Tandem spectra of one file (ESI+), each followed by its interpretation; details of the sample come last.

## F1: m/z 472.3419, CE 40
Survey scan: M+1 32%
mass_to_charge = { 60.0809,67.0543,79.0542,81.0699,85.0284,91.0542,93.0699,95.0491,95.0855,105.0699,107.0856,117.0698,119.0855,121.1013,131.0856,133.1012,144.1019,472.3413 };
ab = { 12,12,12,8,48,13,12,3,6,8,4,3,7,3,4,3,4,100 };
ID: The ion is C29H46NO4+. Class: Fatty Acyls. Estimated probability 1.00. Retention 523 s.
Fragment ions: 60.0809: C3H10N+ | 67.0543: C5H7+ | 79.0542: C6H7+ | 81.0699: C6H9+ | 85.0284: C4H5O2+ | 91.0542: C7H7+ | 93.0699: C7H9+ | 95.0491: C6H7O+ | 95.0855: C7H11+ | 105.0699: C8H9+ | 107.0856: C8H11+ | 117.0698: C9H9+ | 119.0855: C9H11+ | 121.1013: C9H13+ | 131.0856: C10H11+ | 133.1012: C10H13+ | 144.1019: C7H14NO2+ | 472.3413: C29H46NO4+ (precursor)

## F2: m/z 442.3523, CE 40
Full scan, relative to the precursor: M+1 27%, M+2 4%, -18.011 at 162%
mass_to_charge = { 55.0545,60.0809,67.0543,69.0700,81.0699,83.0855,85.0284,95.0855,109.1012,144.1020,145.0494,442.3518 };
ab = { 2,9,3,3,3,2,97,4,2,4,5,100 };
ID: Lipid: CAR 18:1;O (C25H47NO5, [M+H]+). Retention 525 s.
Fragment ions: 60.0809: C3H10N+ | 85.0284: C4H5O2+ | 95.0855: C7H11+ | 144.1020: C7H14NO2+ | 145.0494: C6H9O4+ | 442.3518: C25H48NO5+ (precursor)

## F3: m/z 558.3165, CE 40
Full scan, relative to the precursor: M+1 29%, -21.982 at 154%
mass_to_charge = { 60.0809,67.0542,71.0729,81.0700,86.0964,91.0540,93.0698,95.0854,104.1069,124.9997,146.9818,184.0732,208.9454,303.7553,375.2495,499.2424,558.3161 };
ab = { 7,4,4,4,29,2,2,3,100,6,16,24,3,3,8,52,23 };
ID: Ion C26H50NNaO8P+, likely [M+Na]+ of C26H50NO8P; structure open. Estimated probability 0.95. Retention 503 s.
Fragment ions: 60.0809: C3H10N+ | 86.0964: C5H12N+ | 104.1069: C5H14NO+ | 146.9818: C2H5NaO4P+ | 375.2495: C21H36NaO4+ loss of C5H14NO4P | 499.2424: C23H41NaO8P+ loss of C3H9N | 558.3161: C26H50NNaO8P+ (precursor)

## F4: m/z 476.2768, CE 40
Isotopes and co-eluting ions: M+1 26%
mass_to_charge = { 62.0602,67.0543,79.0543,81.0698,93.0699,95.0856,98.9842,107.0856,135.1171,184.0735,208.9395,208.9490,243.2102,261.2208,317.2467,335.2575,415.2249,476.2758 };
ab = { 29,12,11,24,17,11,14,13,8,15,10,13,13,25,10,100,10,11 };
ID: The ion is C23H43NO7P+. Class: Glycerophospholipids. Estimated probability 0.98. Retention 505 s.
Fragment ions: 62.0602: C2H8NO+ | 67.0543: C5H7+ | 79.0543: C6H7+ | 81.0698: C6H9+ | 93.0699: C7H9+ | 95.0856: C7H11+ | 98.9842: H4O4P+ | 107.0856: C8H11+ | 135.1171: C10H15+ | 243.2102: C18H27+ | 261.2208: C18H29O+ | 317.2467: C21H33O2+ loss of C2H10NO5P | 335.2575: C21H35O3+ loss of C2H8NO4P | 415.2249: C21H36O6P+ loss of C2H7NO | 476.2758: C23H43NO7P+ (precursor)

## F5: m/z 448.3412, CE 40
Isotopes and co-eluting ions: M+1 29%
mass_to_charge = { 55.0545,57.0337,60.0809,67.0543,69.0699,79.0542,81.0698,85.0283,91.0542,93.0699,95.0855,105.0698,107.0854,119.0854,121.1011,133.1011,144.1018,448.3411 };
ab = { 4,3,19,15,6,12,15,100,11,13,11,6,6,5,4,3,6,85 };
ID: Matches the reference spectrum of CAR 20:4: C27H45NO4, ion [M+H]+. The chain is known only by its carbons and double bonds. Retention 524 s.
Fragment ions: 55.0545: C4H7+ | 57.0337: C3H5O+ | 60.0809: C3H10N+ | 67.0543: C5H7+ | 69.0699: C5H9+ | 79.0542: C6H7+ | 81.0698: C6H9+ | 85.0283: C4H5O2+ | 91.0542: C7H7+ | 93.0699: C7H9+ | 95.0855: C7H11+ | 105.0698: C8H9+ | 107.0854: C8H11+ | 119.0854: C9H11+ | 121.1011: C9H13+ | 133.1011: C10H13+ | 144.1018: C7H14NO2+ | 448.3411: C27H46NO4+ (precursor)

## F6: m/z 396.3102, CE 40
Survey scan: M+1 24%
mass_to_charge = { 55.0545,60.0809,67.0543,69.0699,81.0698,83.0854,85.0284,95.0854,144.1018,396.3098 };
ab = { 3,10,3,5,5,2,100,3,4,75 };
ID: CAR 16:2, C23H41NO4, [M+H]+; acylcarnitine by its class-specific fragments. Retention 503 s.
Fragment ions: 60.0809: C3H10N+ | 69.0699: C5H9+ | 81.0698: C6H9+ | 85.0284: C4H5O2+ | 396.3098: C23H42NO4+ (precursor)

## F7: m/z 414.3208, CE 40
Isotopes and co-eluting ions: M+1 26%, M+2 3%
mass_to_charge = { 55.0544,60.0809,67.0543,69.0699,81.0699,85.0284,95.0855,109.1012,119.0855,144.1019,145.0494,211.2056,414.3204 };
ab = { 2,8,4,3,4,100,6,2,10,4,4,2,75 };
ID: [M+H]+ of CAR 16:1;O, C23H43NO5 (rule-based lipid annotation). Only the carbons, unsaturation and extra oxygens of the chain are known. Retention 500 s.
Fragment ions: 60.0809: C3H10N+ | 81.0699: C6H9+ | 85.0284: C4H5O2+ | 95.0855: C7H11+ | 119.0855: C9H11+ | 144.1019: C7H14NO2+ | 414.3204: C23H44NO5+ (precursor)

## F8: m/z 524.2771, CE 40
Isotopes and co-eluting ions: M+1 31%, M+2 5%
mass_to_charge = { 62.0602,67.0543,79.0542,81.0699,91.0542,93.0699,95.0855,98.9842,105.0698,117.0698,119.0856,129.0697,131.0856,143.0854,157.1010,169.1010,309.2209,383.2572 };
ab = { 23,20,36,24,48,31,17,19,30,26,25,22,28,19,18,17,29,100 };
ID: C27H43NO7P+ fits the precursor and fragments; [M+H]+ of C27H42NO7P. Structure not assigned. Retention 506 s.
Fragment ions: 62.0602: C2H8NO+ | 67.0543: C5H7+ | 79.0542: C6H7+ | 81.0699: C6H9+ | 91.0542: C7H7+ | 93.0699: C7H9+ | 95.0855: C7H11+ | 98.9842: H4O4P+ | 105.0698: C8H9+ | 117.0698: C9H9+ | 119.0856: C9H11+ | 129.0697: C10H9+ | 131.0856: C10H11+ | 143.0854: C11H11+ | 157.1010: C12H13+ | 169.1010: C13H13+ | 309.2209: C22H29O+ | 383.2572: C25H35O3+ loss of C2H8NO4P

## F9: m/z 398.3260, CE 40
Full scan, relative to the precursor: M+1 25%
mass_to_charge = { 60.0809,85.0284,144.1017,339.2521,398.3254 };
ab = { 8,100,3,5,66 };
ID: CAR 16:1, C23H43NO4, [M+H]+; acylcarnitine by its class-specific fragments. Retention 516 s.
Fragment ions: 60.0809: C3H10N+ | 85.0284: C4H5O2+ | 339.2521: C20H35O4+ loss of C3H9N | 398.3254: C23H44NO4+ (precursor)

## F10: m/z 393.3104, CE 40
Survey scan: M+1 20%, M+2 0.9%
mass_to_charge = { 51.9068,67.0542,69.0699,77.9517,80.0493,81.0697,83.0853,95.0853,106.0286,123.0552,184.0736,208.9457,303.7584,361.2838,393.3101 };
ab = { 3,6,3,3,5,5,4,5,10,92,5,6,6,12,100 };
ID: Level 4: C23H40N2O3 | [M+H]+. Retention 509 s.
Fragment ions: 67.0542: C5H7+ | 80.0493: C5H6N+ | 81.0697: C6H9+ | 95.0853: C7H11+ | 106.0286: C6H4NO+ | 123.0552: C6H7N2O+ | 361.2838: C22H37N2O2+ loss of CH4O | 393.3101: C23H41N2O3+ (precursor)

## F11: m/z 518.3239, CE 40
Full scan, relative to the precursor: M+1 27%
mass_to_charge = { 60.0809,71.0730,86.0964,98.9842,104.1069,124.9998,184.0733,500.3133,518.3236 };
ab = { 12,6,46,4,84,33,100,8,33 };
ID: lysophosphatidylcholine; LPC 18:3; C26H48NO7P; [M+H]+. Retention 504 s.
Fragment ions: 60.0809: C3H10N+ | 86.0964: C5H12N+ | 98.9842: H4O4P+ | 104.1069: C5H14NO+ | 124.9998: C2H6O4P+ | 500.3133: C26H47NO6P+ loss of H2O | 518.3236: C26H49NO7P+ (precursor)

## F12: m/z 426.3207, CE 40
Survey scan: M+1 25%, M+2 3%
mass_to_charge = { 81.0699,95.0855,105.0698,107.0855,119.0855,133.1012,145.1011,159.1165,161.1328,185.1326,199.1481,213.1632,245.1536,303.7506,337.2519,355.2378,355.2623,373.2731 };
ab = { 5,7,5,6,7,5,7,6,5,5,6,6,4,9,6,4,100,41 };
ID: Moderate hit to cholic acid, CC(CCC(=O)O)C1CCC2C3C(O)CC4CC(O)CCC4(C)C3CC(O)C12C; C24H40O5 as [M+NH4]+. The formula is firmer than the structure. Retention 508 s.
Fragment ions: 81.0699: C6H9+ | 95.0855: C7H11+ | 105.0698: C8H9+ | 107.0855: C8H11+ | 119.0855: C9H11+ | 133.1012: C10H13+ | 145.1011: C11H13+ | 159.1165: C12H15+ | 161.1328: C12H17+ | 185.1326: C14H17+ | 199.1481: C15H19+ | 213.1632: C16H21+ | 337.2519: C24H33O+ loss of H11NO4 | 355.2623: C24H35O2+ loss of H9NO3 | 373.2731: C24H37O3+ loss of 2 H2O + NH3

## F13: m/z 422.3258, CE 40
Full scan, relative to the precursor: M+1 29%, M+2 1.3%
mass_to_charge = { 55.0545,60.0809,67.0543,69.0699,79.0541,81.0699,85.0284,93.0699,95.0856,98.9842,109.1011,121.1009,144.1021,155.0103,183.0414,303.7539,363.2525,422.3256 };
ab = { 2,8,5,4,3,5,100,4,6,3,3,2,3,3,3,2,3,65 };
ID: Lipid: CAR 18:3 (C25H43NO4, [M+H]+). Double-bond position and branching are not determined. Retention 518 s.
Fragment ions: 60.0809: C3H10N+ | 67.0543: C5H7+ | 69.0699: C5H9+ | 81.0699: C6H9+ | 85.0284: C4H5O2+ | 93.0699: C7H9+ | 95.0856: C7H11+ | 422.3256: C25H44NO4+ (precursor)

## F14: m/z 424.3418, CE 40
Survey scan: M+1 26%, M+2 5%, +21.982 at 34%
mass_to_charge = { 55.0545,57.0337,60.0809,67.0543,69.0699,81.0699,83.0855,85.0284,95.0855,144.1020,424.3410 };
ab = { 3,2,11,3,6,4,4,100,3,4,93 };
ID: The ion is C25H46NO4+. Class: Fatty Acyls. Estimated probability 1.00. Retention 524 s.
Fragment ions: 60.0809: C3H10N+ | 69.0699: C5H9+ | 81.0699: C6H9+ | 85.0284: C4H5O2+ | 424.3410: C25H46NO4+ (precursor)

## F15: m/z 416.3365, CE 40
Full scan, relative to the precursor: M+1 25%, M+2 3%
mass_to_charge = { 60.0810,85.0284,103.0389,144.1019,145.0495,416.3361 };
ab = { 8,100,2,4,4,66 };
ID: Lipid: CAR 16:0;O (C23H45NO5, [M+H]+). The places of the oxygens and of any double bond are not determined. Retention 515 s.
Fragment ions: 60.0810: C3H10N+ | 85.0284: C4H5O2+ | 144.1019: C7H14NO2+ | 416.3361: C23H46NO5+ (precursor)

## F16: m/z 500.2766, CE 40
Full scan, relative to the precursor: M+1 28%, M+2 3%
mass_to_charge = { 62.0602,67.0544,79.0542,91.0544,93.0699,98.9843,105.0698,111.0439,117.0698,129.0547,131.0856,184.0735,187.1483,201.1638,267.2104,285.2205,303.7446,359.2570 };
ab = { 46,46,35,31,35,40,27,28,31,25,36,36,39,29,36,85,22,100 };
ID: The ion is C25H43NO7P+. Estimated probability 0.96. Retention 508 s.
Fragment ions: 62.0602: C2H8NO+ | 67.0544: C5H7+ | 79.0542: C6H7+ | 91.0544: C7H7+ | 93.0699: C7H9+ | 98.9843: H4O4P+ | 105.0698: C8H9+ | 111.0439: C6H7O2+ | 117.0698: C9H9+ | 129.0547: C6H9O3+ | 131.0856: C10H11+ | 187.1483: C14H19+ | 201.1638: C15H21+ | 267.2104: C20H27+ | 285.2205: C20H29O+ | 359.2570: C23H35O3+ loss of C2H8NO4P

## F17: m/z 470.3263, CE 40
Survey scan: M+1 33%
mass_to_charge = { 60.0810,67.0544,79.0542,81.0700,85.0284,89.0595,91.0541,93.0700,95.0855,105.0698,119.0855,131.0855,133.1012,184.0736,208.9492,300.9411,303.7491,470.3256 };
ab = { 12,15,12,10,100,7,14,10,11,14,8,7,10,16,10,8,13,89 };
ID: The ion is C29H44NO4+. Estimated probability 0.94. Retention 521 s.
Fragment ions: 60.0810: C3H10N+ | 67.0544: C5H7+ | 79.0542: C6H7+ | 81.0700: C6H9+ | 85.0284: C4H5O2+ | 91.0541: C7H7+ | 93.0700: C7H9+ | 95.0855: C7H11+ | 105.0698: C8H9+ | 119.0855: C9H11+ | 131.0855: C10H11+ | 133.1012: C10H13+ | 470.3256: C29H44NO4+ (precursor)

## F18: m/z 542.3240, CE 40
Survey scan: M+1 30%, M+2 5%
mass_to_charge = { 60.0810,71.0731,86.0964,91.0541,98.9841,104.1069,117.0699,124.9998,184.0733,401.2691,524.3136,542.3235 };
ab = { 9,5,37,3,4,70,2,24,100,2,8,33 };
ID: Level 3: LPC 20:5 | C28H48NO7P | [M+H]+. Retention 513 s.
Fragment ions: 60.0810: C3H10N+ | 86.0964: C5H12N+ | 98.9841: H4O4P+ | 104.1069: C5H14NO+ | 124.9998: C2H6O4P+ | 524.3136: C28H47NO6P+ loss of H2O | 542.3235: C28H49NO7P+ (precursor)

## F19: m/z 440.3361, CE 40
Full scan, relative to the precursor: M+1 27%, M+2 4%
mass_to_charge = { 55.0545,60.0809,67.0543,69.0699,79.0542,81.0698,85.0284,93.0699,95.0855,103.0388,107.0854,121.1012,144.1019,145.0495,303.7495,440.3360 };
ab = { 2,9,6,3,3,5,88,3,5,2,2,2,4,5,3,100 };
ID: Lipid: CAR 18:2;O (C25H45NO5, [M+H]+). Retention 512 s.
Fragment ions: 60.0809: C3H10N+ | 67.0543: C5H7+ | 81.0698: C6H9+ | 85.0284: C4H5O2+ | 95.0855: C7H11+ | 144.1019: C7H14NO2+ | 145.0495: C6H9O4+ | 440.3360: C25H46NO5+ (precursor)

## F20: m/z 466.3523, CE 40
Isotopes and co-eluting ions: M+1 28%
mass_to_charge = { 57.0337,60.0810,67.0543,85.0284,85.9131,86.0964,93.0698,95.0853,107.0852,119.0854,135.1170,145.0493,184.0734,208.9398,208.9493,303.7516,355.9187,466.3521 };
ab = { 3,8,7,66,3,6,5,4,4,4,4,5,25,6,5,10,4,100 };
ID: Lipid: CAR 20:3;O (C27H47NO5, [M+H]+). Only the carbons, unsaturation and extra oxygens of the chain are known. Retention 519 s.
Fragment ions: 57.0337: C3H5O+ | 60.0810: C3H10N+ | 67.0543: C5H7+ | 85.0284: C4H5O2+ | 86.0964: C5H12N+ | 93.0698: C7H9+ | 95.0853: C7H11+ | 107.0852: C8H11+ | 119.0854: C9H11+ | 135.1170: C10H15+ | 145.0493: C6H9O4+ | 466.3521: C27H48NO5+ (precursor)

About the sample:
Species: Homo sapiens
Acquired on: Thermo Q Exactive HF-X Orbitrap
Method: reversed phase C18, positive mode
Material: monocytes (cultured cells)
Treatment: beta-glucan
This injection: chromatography: Reversed phase; ACQUITY UPLC BEH C18 (100 x 2.1mm,1.7um); sample source: Cultured cells
Dataset: Lactate activates trained immunity by fueling the tricarboxylic acid cycle and regulating histone lactylation
